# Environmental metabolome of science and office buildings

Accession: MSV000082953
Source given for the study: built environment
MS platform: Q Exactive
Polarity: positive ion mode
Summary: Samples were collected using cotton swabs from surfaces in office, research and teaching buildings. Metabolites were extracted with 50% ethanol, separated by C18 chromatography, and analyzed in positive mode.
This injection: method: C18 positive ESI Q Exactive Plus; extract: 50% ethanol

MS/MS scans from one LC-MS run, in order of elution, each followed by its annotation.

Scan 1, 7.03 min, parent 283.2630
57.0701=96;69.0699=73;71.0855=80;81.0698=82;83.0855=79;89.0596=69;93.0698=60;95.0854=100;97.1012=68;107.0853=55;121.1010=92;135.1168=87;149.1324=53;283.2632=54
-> The ion is C18H35O2+. Class: Fatty Acyls.
Assigned peaks: 57.0701 C4H9+; 69.0699 C5H9+; 71.0855 C5H11+; 81.0698 C6H9+; 83.0855 C6H11+; 93.0698 C7H9+; 95.0854 C7H11+; 97.1012 C7H13+; 107.0853 C8H11+; 121.1010 C9H13+; 135.1168 C10H15+; 149.1324 C11H17+; 283.2632 precursor

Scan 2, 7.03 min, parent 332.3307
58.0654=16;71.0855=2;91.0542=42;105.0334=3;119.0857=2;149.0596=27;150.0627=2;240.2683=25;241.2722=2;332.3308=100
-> The ion is C23H42N+. Class: Benzene and substituted derivatives.
Assigned peaks: 58.0654 C3H8N+; 71.0855 C5H11+; 91.0542 C7H7+; 119.0857 C9H11+; 240.2683 C16H34N+; 332.3308 precursor

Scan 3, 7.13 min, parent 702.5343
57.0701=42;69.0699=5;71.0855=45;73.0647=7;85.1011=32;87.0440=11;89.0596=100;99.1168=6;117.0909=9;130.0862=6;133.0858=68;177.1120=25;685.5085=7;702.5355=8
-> Ion C35H76NO12+, likely [M+NH4]+ of C35H72O12; structure open. Class: Organooxygen compounds.
Structure candidates for C35H72O12 [M+NH4]+, most likely first: CCCCCCCCCCCCCOCCOCCOCCOCCOCCOCCOCCOCCOCCOCCOCCO (30%); CC(C)CCCCCCCCCCOCCOCCOCCOCCOCCOCCOCCOCCOCCOCCOCCO (8%); other (62%)
Assigned peaks: 57.0701 C4H9+; 69.0699 C5H9+; 71.0855 C5H11+; 73.0647 C4H9O+; 85.1011 C6H13+; 87.0440 C4H7O2+; 89.0596 C4H9O2+; 99.1168 C7H15+; 117.0909 C6H13O2+; 133.0858 C6H13O3+; 177.1120 C8H17O4+; 685.5085 C35H73O12+; 702.5355 precursor

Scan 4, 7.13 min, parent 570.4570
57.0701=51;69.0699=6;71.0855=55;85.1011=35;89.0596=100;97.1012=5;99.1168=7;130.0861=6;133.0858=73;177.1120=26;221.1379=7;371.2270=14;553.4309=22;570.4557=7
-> The ion is C29H64NO9+. Class: Organooxygen compounds.
Assigned peaks: 57.0701 C4H9+; 69.0699 C5H9+; 71.0855 C5H11+; 85.1011 C6H13+; 89.0596 C4H9O2+; 97.1012 C7H13+; 99.1168 C7H15+; 133.0858 C6H13O3+; 177.1120 C8H17O4+; 221.1379 C10H21O5+; 371.2270 C16H35O9+; 553.4309 C29H61O9+; 570.4557 precursor

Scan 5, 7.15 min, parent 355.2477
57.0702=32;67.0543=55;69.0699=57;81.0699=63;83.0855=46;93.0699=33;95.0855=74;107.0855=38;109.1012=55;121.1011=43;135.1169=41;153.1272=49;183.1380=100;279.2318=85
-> The ion is C20H35O5+.
Assigned peaks: 57.0702 C4H9+; 67.0543 C5H7+; 69.0699 C5H9+; 81.0699 C6H9+; 83.0855 C6H11+; 93.0699 C7H9+; 95.0855 C7H11+; 107.0855 C8H11+; 109.1012 C8H13+; 121.1011 C9H13+; 135.1169 C10H15+; 153.1272 C10H17O+; 183.1380 C11H19O2+; 279.2318 C18H31O2+

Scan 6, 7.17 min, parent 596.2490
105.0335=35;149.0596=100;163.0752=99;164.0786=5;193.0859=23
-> Ion C32H38NO10+, likely [M+NH4]+ of C32H34O10; structure open.
Assigned peaks: 105.0335 C7H5O+; 149.0596 C9H9O2+; 163.0752 C10H11O2+; 193.0859 C11H13O3+

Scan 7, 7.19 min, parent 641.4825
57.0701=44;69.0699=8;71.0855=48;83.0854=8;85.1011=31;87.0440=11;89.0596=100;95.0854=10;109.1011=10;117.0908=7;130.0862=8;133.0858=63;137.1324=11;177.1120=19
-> Ion C33H69O11+, likely [M+H]+ of C33H68O11; structure open. Class: Organooxygen compounds.
Structure candidates for C33H68O11 [M+H]+, most likely first: C13-Alcohol-10-ethoxylate, CCCCCCCCCCCCCOCCOCCOCCOCCOCCOCCOCCOCCOCCOCCO (30%); CC(C)CCCCCCCCCCOCCOCCOCCOCCOCCOCCOCCOCCOCCOCCO (7%); other (63%)
Assigned peaks: 57.0701 C4H9+; 69.0699 C5H9+; 71.0855 C5H11+; 83.0854 C6H11+; 85.1011 C6H13+; 87.0440 C4H7O2+; 89.0596 C4H9O2+; 95.0854 C7H11+; 109.1011 C8H13+; 117.0908 C6H13O2+; 133.0858 C6H13O3+; 137.1324 C10H17+; 177.1120 C8H17O4+

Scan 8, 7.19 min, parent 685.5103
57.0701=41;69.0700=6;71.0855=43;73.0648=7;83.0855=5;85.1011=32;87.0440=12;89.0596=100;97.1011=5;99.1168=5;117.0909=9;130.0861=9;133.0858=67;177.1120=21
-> The ion is C35H73O12+. Class: Organooxygen compounds.
Assigned peaks: 57.0701 C4H9+; 69.0700 C5H9+; 71.0855 C5H11+; 73.0648 C4H9O+; 83.0855 C6H11+; 85.1011 C6H13+; 87.0440 C4H7O2+; 89.0596 C4H9O2+; 97.1011 C7H13+; 99.1168 C7H15+; 117.0909 C6H13O2+; 133.0858 C6H13O3+; 177.1120 C8H17O4+

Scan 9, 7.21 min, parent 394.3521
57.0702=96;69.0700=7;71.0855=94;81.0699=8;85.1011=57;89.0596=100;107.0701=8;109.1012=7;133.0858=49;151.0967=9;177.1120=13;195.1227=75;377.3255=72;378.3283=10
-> Ion C21H48NO5+, likely [M+NH4]+ of C21H44O5; structure open. Class: Organooxygen compounds.
Structure candidates for C21H44O5 [M+NH4]+, most likely first: 2-[2-[2-(2-tridecoxyethoxy)ethoxy]ethoxy]ethanol, CCCCCCCCCCCCCOCCOCCOCCOCCO (30%); 2-[2-[2-[2-(11-methyldodecoxy)ethoxy]ethoxy]ethoxy]ethanol, CC(C)CCCCCCCCCCOCCOCCOCCOCCO (5%); other (65%)
Assigned peaks: 57.0702 C4H9+; 69.0700 C5H9+; 71.0855 C5H11+; 81.0699 C6H9+; 85.1011 C6H13+; 107.0701 C4H11O3+; 109.1012 C8H13+; 151.0967 C6H15O4+; 195.1227 C8H19O5+; 377.3255 C21H45O5+

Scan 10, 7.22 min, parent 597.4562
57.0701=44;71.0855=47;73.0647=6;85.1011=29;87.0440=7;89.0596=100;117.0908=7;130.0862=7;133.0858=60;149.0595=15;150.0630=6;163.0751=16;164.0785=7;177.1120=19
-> The ion is C31H65O10+. Class: Organooxygen compounds.
Assigned peaks: 57.0701 C4H9+; 71.0855 C5H11+; 73.0647 C4H9O+; 85.1011 C6H13+; 87.0440 C4H7O2+; 89.0596 C4H9O2+; 117.0908 C6H13O2+; 133.0858 C6H13O3+; 149.0595 C9H9O2+; 163.0751 C10H11O2+; 177.1120 C8H17O4+

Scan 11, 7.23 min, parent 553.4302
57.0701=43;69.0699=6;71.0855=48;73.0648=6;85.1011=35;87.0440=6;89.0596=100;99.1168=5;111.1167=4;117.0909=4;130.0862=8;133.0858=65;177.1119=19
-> Ion C29H61O9+, likely [M+H]+ of C29H60O9; structure open. Class: Organooxygen compounds.
Structure candidates for C29H60O9 [M+H]+, most likely first: CCCCCCCCCCCCCOCCOCCOCCOCCOCCOCCOCCOCCO (27%); CCCCCCC(C)CCCCCOCCOCCOCCOCCOCCOCCOCCOCCO (in silico) (3%); other (70%)
Assigned peaks: 57.0701 C4H9+; 69.0699 C5H9+; 71.0855 C5H11+; 73.0648 C4H9O+; 85.1011 C6H13+; 87.0440 C4H7O2+; 89.0596 C4H9O2+; 99.1168 C7H15+; 111.1167 C8H15+; 117.0909 C6H13O2+; 133.0858 C6H13O3+; 177.1119 C8H17O4+

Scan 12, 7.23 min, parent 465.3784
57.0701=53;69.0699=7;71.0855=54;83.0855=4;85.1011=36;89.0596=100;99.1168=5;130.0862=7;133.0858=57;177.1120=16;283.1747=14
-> Ion C25H53O7+, likely [M+H]+ of C25H52O7; structure open. Class: Organooxygen compounds.
Structure candidates for C25H52O7 [M+H]+, most likely first: CCCCCCCCCCCCCOCCOCCOCCOCCOCCOCCO (30%); CC(C)CCCCCCCCCCOCCOCCOCCOCCOCCOCCO (12%); other (58%)
Assigned peaks: 57.0701 C4H9+; 69.0699 C5H9+; 71.0855 C5H11+; 83.0855 C6H11+; 85.1011 C6H13+; 99.1168 C7H15+; 283.1747 C12H27O7+

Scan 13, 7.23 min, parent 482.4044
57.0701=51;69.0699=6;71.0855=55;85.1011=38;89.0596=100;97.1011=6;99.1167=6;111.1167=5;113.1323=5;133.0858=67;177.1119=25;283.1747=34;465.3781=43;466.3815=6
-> Ion C25H56NO7+, likely [M+NH4]+ of C25H52O7; structure open. Class: Organooxygen compounds.
Structure candidates for C25H52O7 [M+NH4]+, most likely first: CCCCCCCCCCCCCOCCOCCOCCOCCOCCOCCO (30%); CC(C)CCCCCCCCCCOCCOCCOCCOCCOCCOCCO (11%); other (59%)
Assigned peaks: 57.0701 C4H9+; 69.0699 C5H9+; 71.0855 C5H11+; 85.1011 C6H13+; 97.1011 C7H13+; 99.1167 C7H15+; 111.1167 C8H15+; 113.1323 C8H17+; 283.1747 C12H27O7+; 465.3781 C25H53O7+

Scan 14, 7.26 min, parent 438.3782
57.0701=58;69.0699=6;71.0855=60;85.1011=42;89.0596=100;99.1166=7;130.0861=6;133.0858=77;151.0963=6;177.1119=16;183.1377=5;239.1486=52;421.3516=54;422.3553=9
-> Ion C23H52NO6+, likely [M+NH4]+ of C23H48O6; structure open. Class: Organooxygen compounds.
Structure candidates for C23H48O6 [M+NH4]+, most likely first: 2-[2-[2-[2-(2-tridecoxyethoxy)ethoxy]ethoxy]ethoxy]ethanol, CCCCCCCCCCCCCOCCOCCOCCOCCOCCO (30%); other (70%)
Assigned peaks: 57.0701 C4H9+; 69.0699 C5H9+; 71.0855 C5H11+; 85.1011 C6H13+; 99.1166 C7H15+; 151.0963 C6H15O4+; 183.1377 C11H19O2+; 239.1486 C10H23O6+; 421.3516 C23H49O6+

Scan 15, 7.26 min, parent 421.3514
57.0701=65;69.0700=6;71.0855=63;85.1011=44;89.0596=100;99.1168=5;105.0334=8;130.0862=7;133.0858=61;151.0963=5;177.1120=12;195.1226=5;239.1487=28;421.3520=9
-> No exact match. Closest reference: Laureth-5, CCCCCCCCCCCCOCCOCCOCCOCCOCCO ([M+H]+ 407.3367), shifted by +14.0157 (+CH2). So [M+H]+ of C23H48O6. Most simply one more CH2 (methylated form or homolog), position undetermined. Treat the relationship as a lead only. May be an in-source fragment of 14.
Assigned peaks: 57.0701 C4H9+; 69.0700 C5H9+; 71.0855 C5H11+; 85.1011 C6H13+; 99.1168 C7H15+; 151.0963 C6H15O4+; 195.1226 C8H19O5+; 239.1487 C10H23O6+; 421.3520 precursor

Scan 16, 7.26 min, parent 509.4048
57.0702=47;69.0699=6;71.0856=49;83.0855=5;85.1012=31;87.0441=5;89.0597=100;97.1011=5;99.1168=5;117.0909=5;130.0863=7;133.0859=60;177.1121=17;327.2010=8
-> Ion C27H57O8+, likely [M+H]+ of C27H56O8; structure open. Class: Organooxygen compounds.
Structure candidates for C27H56O8 [M+H]+, most likely first: CCCCCCCCCCCCCOCCOCCOCCOCCOCCOCCOCCO (30%); CC(C)CCCCCCCCCCOCCOCCOCCOCCOCCOCCOCCO (10%); other (60%)
Assigned peaks: 57.0702 C4H9+; 69.0699 C5H9+; 71.0856 C5H11+; 83.0855 C6H11+; 85.1012 C6H13+; 87.0441 C4H7O2+; 97.1011 C7H13+; 99.1168 C7H15+; 117.0909 C6H13O2+; 327.2010 C14H31O8+

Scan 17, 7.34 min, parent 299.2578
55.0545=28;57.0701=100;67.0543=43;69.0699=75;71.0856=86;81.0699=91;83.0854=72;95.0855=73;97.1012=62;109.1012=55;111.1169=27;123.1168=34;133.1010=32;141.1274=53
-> The ion is C18H35O3+. Class: Fatty Acyls.
Assigned peaks: 55.0545 C4H7+; 57.0701 C4H9+; 67.0543 C5H7+; 69.0699 C5H9+; 71.0856 C5H11+; 81.0699 C6H9+; 83.0854 C6H11+; 95.0855 C7H11+; 97.1012 C7H13+; 109.1012 C8H13+; 111.1169 C8H15+; 123.1168 C9H15+; 133.1010 C10H13+; 141.1274 C9H17O+

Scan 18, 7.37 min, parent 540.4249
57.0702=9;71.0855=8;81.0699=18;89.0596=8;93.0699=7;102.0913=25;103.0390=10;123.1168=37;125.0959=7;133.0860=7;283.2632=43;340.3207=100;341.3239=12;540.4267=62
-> Ion C31H58NO6+, likely [M+H]+ of C31H57NO6; structure open. Class: Fatty Acyls.
Structure candidates for C31H57NO6 [M+H]+, most likely first: CCCCCCCCCCCCCCCC(=O)OCCN1C(C)(C)CC(OC(=O)CCC(=O)O)CC1(C)C (in silico) (23%); other (77%)
Assigned peaks: 57.0702 C4H9+; 71.0855 C5H11+; 81.0699 C6H9+; 93.0699 C7H9+; 102.0913 C5H12NO+; 103.0390 C4H7O3+; 123.1168 C9H15+; 125.0959 C8H13O+; 283.2632 C18H35O2+; 340.3207 C21H42NO2+; 540.4267 precursor

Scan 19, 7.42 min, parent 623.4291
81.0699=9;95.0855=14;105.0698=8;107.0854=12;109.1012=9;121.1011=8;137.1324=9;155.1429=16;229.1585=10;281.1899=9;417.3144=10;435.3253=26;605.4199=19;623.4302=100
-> The ion is C39H59O6+.
Assigned peaks: 81.0699 C6H9+; 95.0855 C7H11+; 105.0698 C8H9+; 107.0854 C8H11+; 109.1012 C8H13+; 121.1011 C9H13+; 137.1324 C10H17+; 155.1429 C10H19O+; 229.1585 C16H21O+; 281.1899 C20H25O+; 417.3144 C30H41O+; 435.3253 C30H43O2+; 605.4199 C39H57O5+; 623.4302 precursor

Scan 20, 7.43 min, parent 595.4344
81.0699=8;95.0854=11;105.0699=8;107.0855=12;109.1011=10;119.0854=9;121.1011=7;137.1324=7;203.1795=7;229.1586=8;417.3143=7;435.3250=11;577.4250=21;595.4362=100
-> Level 4: C38H59O5+.
Assigned peaks: 81.0699 C6H9+; 95.0854 C7H11+; 105.0699 C8H9+; 107.0855 C8H11+; 109.1011 C8H13+; 119.0854 C9H11+; 121.1011 C9H13+; 137.1324 C10H17+; 203.1795 C15H23+; 229.1586 C16H21O+; 417.3143 C30H41O+; 435.3250 C30H43O2+; 577.4250 C38H57O4+; 595.4362 precursor

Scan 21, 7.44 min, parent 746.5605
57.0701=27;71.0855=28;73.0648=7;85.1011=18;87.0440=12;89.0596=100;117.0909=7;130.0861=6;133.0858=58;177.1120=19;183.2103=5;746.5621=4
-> Ion C37H80NO13+, likely [M+NH4]+ of C37H76O13; structure open. Class: Organooxygen compounds.
Structure candidates for C37H76O13 [M+NH4]+, most likely first: CCCCCCCCCCCCCOCCOCCOCCOCCOCCOCCOCCOCCOCCOCCOCCOCCO (30%); CC(C)CCCCCCCCCCOCCOCCOCCOCCOCCOCCOCCOCCOCCOCCOCCOCCO (6%); other (64%)
Assigned peaks: 57.0701 C4H9+; 71.0855 C5H11+; 73.0648 C4H9O+; 85.1011 C6H13+; 87.0440 C4H7O2+; 89.0596 C4H9O2+; 117.0909 C6H13O2+; 133.0858 C6H13O3+; 177.1120 C8H17O4+; 183.2103 C13H27+; 746.5621 precursor

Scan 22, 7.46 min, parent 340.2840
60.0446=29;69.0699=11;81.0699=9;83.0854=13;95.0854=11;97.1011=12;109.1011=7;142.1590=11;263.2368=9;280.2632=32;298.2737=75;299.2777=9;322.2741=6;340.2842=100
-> Ion C20H38NO3+, likely [M+H]+ of C20H37NO3; structure open. Class: Fatty Acyls.
Assigned peaks: 60.0446 C2H6NO+; 69.0699 C5H9+; 81.0699 C6H9+; 83.0854 C6H11+; 95.0854 C7H11+; 97.1011 C7H13+; 109.1011 C8H13+; 142.1590 C9H20N+; 263.2368 C18H31O+; 280.2632 C18H34NO+; 298.2737 C18H36NO2+; 322.2741 C20H36NO2+; 340.2842 precursor

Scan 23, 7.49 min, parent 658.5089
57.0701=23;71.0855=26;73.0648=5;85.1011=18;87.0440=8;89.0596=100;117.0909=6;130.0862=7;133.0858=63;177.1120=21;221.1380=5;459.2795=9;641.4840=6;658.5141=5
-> The ion is C33H72NO11+. Class: Organooxygen compounds.
Assigned peaks: 57.0701 C4H9+; 71.0855 C5H11+; 73.0648 C4H9O+; 85.1011 C6H13+; 87.0440 C4H7O2+; 89.0596 C4H9O2+; 117.0909 C6H13O2+; 133.0858 C6H13O3+; 177.1120 C8H17O4+; 221.1380 C10H21O5+; 459.2795 C20H43O11+; 641.4840 C33H69O11+; 658.5141 precursor

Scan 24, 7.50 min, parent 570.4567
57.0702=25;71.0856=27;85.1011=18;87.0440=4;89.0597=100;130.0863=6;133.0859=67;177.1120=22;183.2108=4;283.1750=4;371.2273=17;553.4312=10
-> The ion is C29H64NO9+. Class: Organooxygen compounds.
Assigned peaks: 57.0702 C4H9+; 71.0856 C5H11+; 85.1011 C6H13+; 87.0440 C4H7O2+; 89.0597 C4H9O2+; 133.0859 C6H13O3+; 177.1120 C8H17O4+; 183.2108 C13H27+; 283.1750 C12H27O7+; 371.2273 C16H35O9+; 553.4312 C29H61O9+

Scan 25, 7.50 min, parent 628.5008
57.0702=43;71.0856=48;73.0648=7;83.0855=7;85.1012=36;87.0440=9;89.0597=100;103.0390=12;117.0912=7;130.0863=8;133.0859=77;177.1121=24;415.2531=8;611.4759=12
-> The ion is C32H70NO10+. Class: Organooxygen compounds.
Assigned peaks: 57.0702 C4H9+; 71.0856 C5H11+; 73.0648 C4H9O+; 83.0855 C6H11+; 85.1012 C6H13+; 87.0440 C4H7O2+; 89.0597 C4H9O2+; 103.0390 C4H7O3+; 117.0912 C6H13O2+; 133.0859 C6H13O3+; 177.1121 C8H17O4+; 415.2531 C18H39O10+

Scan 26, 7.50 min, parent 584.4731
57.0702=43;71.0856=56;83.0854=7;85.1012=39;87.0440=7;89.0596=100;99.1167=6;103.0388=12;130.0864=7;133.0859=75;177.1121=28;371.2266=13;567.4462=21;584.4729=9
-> The ion is C30H66NO9+. Class: Organooxygen compounds.
Assigned peaks: 57.0702 C4H9+; 71.0856 C5H11+; 83.0854 C6H11+; 85.1012 C6H13+; 87.0440 C4H7O2+; 89.0596 C4H9O2+; 99.1167 C7H15+; 103.0388 C4H7O3+; 133.0859 C6H13O3+; 177.1121 C8H17O4+; 371.2266 C16H35O9+; 567.4462 C30H63O9+; 584.4729 precursor

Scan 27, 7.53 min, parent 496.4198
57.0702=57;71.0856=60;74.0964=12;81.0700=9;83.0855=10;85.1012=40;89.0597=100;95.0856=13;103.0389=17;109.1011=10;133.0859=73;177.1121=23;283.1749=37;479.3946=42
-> Ion C26H58NO7+, likely [M+NH4]+ of C26H54O7; structure open. Class: Organooxygen compounds.
Structure candidates for C26H54O7 [M+NH4]+, most likely first: 3,6,9,12,15,18-Hexaoxadotriacontan-1-ol, CCCCCCCCCCCCCCOCCOCCOCCOCCOCCOCCO (48%); other (52%)
Assigned peaks: 57.0702 C4H9+; 71.0856 C5H11+; 81.0700 C6H9+; 83.0855 C6H11+; 85.1012 C6H13+; 95.0856 C7H11+; 103.0389 C4H7O3+; 109.1011 C8H13+; 283.1749 C12H27O7+; 479.3946 C26H55O7+

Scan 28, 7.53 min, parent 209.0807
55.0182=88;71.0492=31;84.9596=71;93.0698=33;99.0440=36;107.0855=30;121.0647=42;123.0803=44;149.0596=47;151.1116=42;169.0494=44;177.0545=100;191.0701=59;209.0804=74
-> The ion is C11H13O4+.
Assigned peaks: 55.0182 C3H3O+; 71.0492 C4H7O+; 93.0698 C7H9+; 99.0440 C5H7O2+; 107.0855 C8H11+; 121.0647 C8H9O+; 149.0596 C9H9O2+; 169.0494 C8H9O4+; 177.0545 C10H9O3+; 191.0701 C11H11O3+; 209.0804 precursor

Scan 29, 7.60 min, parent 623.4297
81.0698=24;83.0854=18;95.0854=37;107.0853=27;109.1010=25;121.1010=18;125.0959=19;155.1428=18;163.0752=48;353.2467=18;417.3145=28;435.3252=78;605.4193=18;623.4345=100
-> No annotation.

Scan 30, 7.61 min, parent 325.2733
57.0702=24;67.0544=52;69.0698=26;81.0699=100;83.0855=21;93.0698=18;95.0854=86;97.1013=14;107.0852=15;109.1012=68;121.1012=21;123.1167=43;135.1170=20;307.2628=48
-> The ion is C20H37O3+.
Assigned peaks: 57.0702 C4H9+; 67.0544 C5H7+; 69.0698 C5H9+; 81.0699 C6H9+; 83.0855 C6H11+; 93.0698 C7H9+; 95.0854 C7H11+; 97.1013 C7H13+; 107.0852 C8H11+; 109.1012 C8H13+; 121.1012 C9H13+; 123.1167 C9H15+; 135.1170 C10H15+; 307.2628 C20H35O2+

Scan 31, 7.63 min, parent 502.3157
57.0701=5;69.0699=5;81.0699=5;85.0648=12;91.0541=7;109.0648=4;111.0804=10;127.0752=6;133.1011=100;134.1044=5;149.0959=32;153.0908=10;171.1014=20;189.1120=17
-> Level 3: C29H40O6 | [M+NH4]+ | CCCc1ccc(C2OC(C(O)CO)C3OC(c4ccc(CCC)cc4)OC(CCC)C3O2)cc1 or isomer. (Benzene and substituted derivatives).
Assigned peaks: 85.0648 C5H9O+; 91.0541 C7H7+; 109.0648 C7H9O+; 133.1011 C10H13+; 149.0959 C10H13O+; 153.0908 C9H13O2+; 171.1014 C9H15O3+; 189.1120 C9H17O4+

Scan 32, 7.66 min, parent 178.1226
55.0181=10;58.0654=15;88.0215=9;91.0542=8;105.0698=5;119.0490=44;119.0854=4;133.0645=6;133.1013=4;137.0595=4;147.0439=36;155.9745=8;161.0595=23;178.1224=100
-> The ion is C11H16NO+.
Structure candidates for C11H16NO [M]+, most likely first: trimethyl(phenacyl)azanium, C[N+](C)(C)CC(=O)c1ccccc1 (29%); (2-formylphenyl)methyl-trimethylazanium, C[N+](C)(C)Cc1ccccc1C=O (6%); other (65%)
Assigned peaks: 55.0181 C3H3O+; 58.0654 C3H8N+; 91.0542 C7H7+; 105.0698 C8H9+; 119.0490 C8H7O+; 119.0854 C9H11+; 133.0645 C9H9O+; 133.1013 C10H13+; 178.1224 precursor

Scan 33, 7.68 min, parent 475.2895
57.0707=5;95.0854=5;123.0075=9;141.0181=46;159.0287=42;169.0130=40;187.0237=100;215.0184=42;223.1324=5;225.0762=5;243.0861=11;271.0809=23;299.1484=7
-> Ion C24H43O9+, likely [M+H]+ of C24H42O9; structure open. Class: Carboxylic acids and derivatives.
Assigned peaks: 57.0707 C4H9+; 95.0854 C7H11+; 141.0181 C6H5O4+; 159.0287 C6H7O5+; 169.0130 C7H5O5+; 187.0237 C7H7O6+; 215.0184 C8H7O7+; 223.1324 C13H19O3+; 225.0762 C11H13O5+; 243.0861 C11H15O6+; 299.1484 C15H23O6+
